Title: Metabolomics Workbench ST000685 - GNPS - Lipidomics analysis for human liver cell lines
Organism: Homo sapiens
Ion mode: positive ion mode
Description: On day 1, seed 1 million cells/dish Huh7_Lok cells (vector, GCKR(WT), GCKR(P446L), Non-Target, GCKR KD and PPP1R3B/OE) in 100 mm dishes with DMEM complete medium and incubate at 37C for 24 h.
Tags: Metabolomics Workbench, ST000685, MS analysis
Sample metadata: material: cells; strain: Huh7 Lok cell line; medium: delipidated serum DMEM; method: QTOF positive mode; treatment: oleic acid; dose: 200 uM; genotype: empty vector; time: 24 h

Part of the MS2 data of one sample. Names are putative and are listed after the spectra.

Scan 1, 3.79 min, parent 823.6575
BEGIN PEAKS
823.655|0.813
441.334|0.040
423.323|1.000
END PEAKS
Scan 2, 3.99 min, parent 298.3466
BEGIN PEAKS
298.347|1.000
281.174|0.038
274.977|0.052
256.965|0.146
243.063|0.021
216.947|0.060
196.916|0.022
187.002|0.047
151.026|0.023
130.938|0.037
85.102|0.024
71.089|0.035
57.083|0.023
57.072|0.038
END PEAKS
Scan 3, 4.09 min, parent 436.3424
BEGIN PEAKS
436.342|0.991 C26H46NO4+ (precursor)
419.382|0.032
391.285|0.766 C24H39O4+
279.158|0.160 C16H23O4+
261.148|0.055
167.033|0.163 C8H7O4+
149.023|1.000 C8H5O3+
113.133|0.058 C8H17+
71.087|0.038
END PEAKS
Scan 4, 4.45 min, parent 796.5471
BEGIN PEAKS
796.545|1.000 C42H80NNaO9P+ (precursor)
794.012|0.005
793.992|0.007
778.538|0.012 C42H78NNaO8P+
778.511|0.013
762.501|0.007
737.472|0.135 C39H71NaO9P+
655.494|0.021
637.486|0.010
613.480|0.135
612.473|0.005
611.505|0.006 C40H67O4+
184.073|0.031
END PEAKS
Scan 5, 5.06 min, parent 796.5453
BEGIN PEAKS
796.547|1.000 C42H80NNaO9P+ (precursor)
737.473|0.227 C39H71NaO9P+
613.481|0.195
184.073|0.014
END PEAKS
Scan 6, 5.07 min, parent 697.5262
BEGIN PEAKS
697.525|1.000 C37H75N2NaO6P+ (precursor)
638.452|0.368 C34H66NNaO6P+
514.459|0.244
END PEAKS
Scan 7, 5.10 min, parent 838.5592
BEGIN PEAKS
838.555|1.000 C46H81NO10P+ (precursor)
821.533|0.244 C46H78O10P+
803.521|0.076 C46H76O9P+
785.511|0.022
779.476|0.074
708.420|0.112 C38H63NO9P+
655.489|0.051
649.519|0.030
649.347|0.027
385.274|0.471 C25H37O3+
339.289|0.733 C21H39O3+
END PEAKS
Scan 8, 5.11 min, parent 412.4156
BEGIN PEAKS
412.415|1.000 C26H54NO2+ (precursor)
395.388|0.126 C26H51O2+
394.435|0.060
394.404|0.465 C26H52NO+
376.393|0.082 C26H50N+
376.375|0.047
376.317|0.047
350.390|0.079
123.115|0.027
95.087|0.024
60.045|0.079 C2H6NO+
END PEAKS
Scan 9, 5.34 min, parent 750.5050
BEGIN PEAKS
750.505|1.000 C40H74NNaO8P+ (precursor)
691.431|0.168 C37H65NaO8P+
567.438|0.189
545.456|0.034
184.074|0.018
146.981|0.022 C2H5NaO4P+
END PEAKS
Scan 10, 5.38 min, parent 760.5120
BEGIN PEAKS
760.514|0.559 C40H75NO10P+ (precursor)
575.503|1.000 C37H67O4+
184.073|0.043
END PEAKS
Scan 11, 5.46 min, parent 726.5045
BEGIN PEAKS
726.502|1.000 C38H74NNaO8P+ (precursor)
667.429|0.202 C35H65NaO8P+
543.437|0.154
521.454|0.058
184.072|0.010
146.981|0.039 C2H5NaO4P+
END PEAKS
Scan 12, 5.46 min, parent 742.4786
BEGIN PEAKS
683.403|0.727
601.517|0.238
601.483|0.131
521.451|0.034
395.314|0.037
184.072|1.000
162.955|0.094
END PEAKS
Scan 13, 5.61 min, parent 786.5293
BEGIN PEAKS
786.526|0.787 C42H77NO10P+ (precursor)
645.487|0.071 C36H70O7P+
601.519|1.000 C39H69O4+
184.073|0.085
END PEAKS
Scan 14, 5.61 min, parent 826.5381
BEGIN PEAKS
826.536|1.000 C46H78NNaO8P+ (precursor)
808.583|0.032
767.461|0.147 C43H69NaO8P+
643.468|0.174
621.488|0.013
184.073|0.034
146.981|0.008 C2H5NaO4P+
END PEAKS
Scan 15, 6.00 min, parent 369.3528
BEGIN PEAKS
369.351|1.000 C27H45+ (precursor)
287.273|0.072 C21H35+
259.242|0.089 C19H31+
243.210|0.100 C18H27+
215.179|0.100 C16H23+
175.148|0.127 C13H19+
161.132|0.284 C12H17+
149.132|0.107 C11H17+
147.117|0.313 C11H15+
135.117|0.170 C10H15+
133.101|0.092 C10H13+
121.101|0.070 C9H13+
119.085|0.076 C9H11+
95.086|0.073
END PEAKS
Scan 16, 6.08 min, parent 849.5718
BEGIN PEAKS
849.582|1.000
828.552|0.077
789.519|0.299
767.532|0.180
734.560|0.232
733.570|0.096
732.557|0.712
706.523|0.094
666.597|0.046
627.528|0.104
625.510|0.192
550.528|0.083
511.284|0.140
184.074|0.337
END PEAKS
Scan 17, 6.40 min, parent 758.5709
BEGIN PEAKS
758.568|1.000 C42H81NO8P+ (precursor)
756.130|0.082
185.159|0.019
184.957|0.067
184.072|0.575 C5H15NO4P+
125.000|0.052 C2H6O4P+
86.098|0.026
END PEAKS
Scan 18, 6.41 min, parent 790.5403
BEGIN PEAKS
790.539|0.317 C45H77NO8P+ (precursor)
649.518|1.000 C43H69O4+
605.550|0.442 C39H73O4+
END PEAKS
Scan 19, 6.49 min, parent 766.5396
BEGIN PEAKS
766.536|0.259 C43H77NO8P+ (precursor)
627.147|0.076
626.557|0.105
625.517|1.000
623.509|0.034
393.299|0.031
339.287|0.225 C21H39O3+
330.278|0.054 C22H36NO+
269.225|0.032
265.251|0.041 C18H33O+
203.178|0.047
END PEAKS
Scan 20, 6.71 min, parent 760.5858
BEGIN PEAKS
760.583|1.000 C42H83NO8P+ (precursor)
758.140|0.080
496.339|0.025 C24H51NO7P+
185.162|0.036
184.956|0.058
184.073|0.536 C5H15NO4P+
125.000|0.048 C2H6O4P+
86.098|0.023
END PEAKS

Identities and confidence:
1 (823.6575): Unassigned.
2 (298.3466): Unknown.
3 (436.3424): Likely formula C26H42O4 ([M+NH4]+, ion C26H46NO4+). Class: Benzene and substituted derivatives.
4 (796.5471): Lipid PC 34:2;O (C42H80NO9P, [M+Na]+); chains and positions are not fixed.
5 (796.5453): Lipid PC 34:2;O (C42H80NO9P, [M+Na]+); chains and positions are not fixed.
6 (697.5262): Lipid SM 32:1;O2 (C37H75N2O6P, [M+Na]+); chains and positions are not fixed.
7 (838.5592): Tentative composition C46H81NO10P+.
8 (412.4156): Likely formula C26H53NO2 ([M+H]+, ion C26H54NO2+).
Possible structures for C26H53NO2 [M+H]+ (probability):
- C8 Ceramine (d18:1/8:0), CCCCCCCCCCCCCC=CC(O)C(CO)NCCCCCCCC 0.08
- 2-(2-hydroxyethylamino)tetracos-3-en-1-ol, CCCCCCCCCCCCCCCCCCCCC=CC(CO)NCCO 0.03
- other 0.89
9 (750.5050): Likely formula C40H74NO8P ([M+Na]+, ion C40H74NNaO8P+). Class: Glycerophospholipids.
10 (760.5120): [M+H]+ of PS 34:2, C40H74NO10P (rule-based lipid annotation).
11 (726.5045): Lipid PC 30:1 (C38H74NO8P, [M+Na]+); chains and positions are not fixed.
12 (742.4786): No annotation.
13 (786.5293): Lipid: PS 36:3 (C42H76NO10P, [M+H]+).
14 (826.5381): Likely formula C46H78NO8P ([M+Na]+, ion C46H78NNaO8P+). Class: Glycerophospholipids.
15 (369.3528): Composition C27H45+; not identified further. Class: Steroids and steroid derivatives.
16 (849.5718): Not annotated.
17 (758.5709): Fragments are those of a phosphatidylcholine. Mass fits PC 34:2, C42H80NO8P, as [M+H]+.
18 (790.5403): [M+H]+ of PE 40:7, C45H76NO8P (rule-based lipid annotation).
19 (766.5396): Level 3: PE 38:5 | C43H76NO8P | [M+H]+.
20 (760.5858): [M+H]+ of PC 34:1, C42H82NO8P (rule-based lipid annotation).
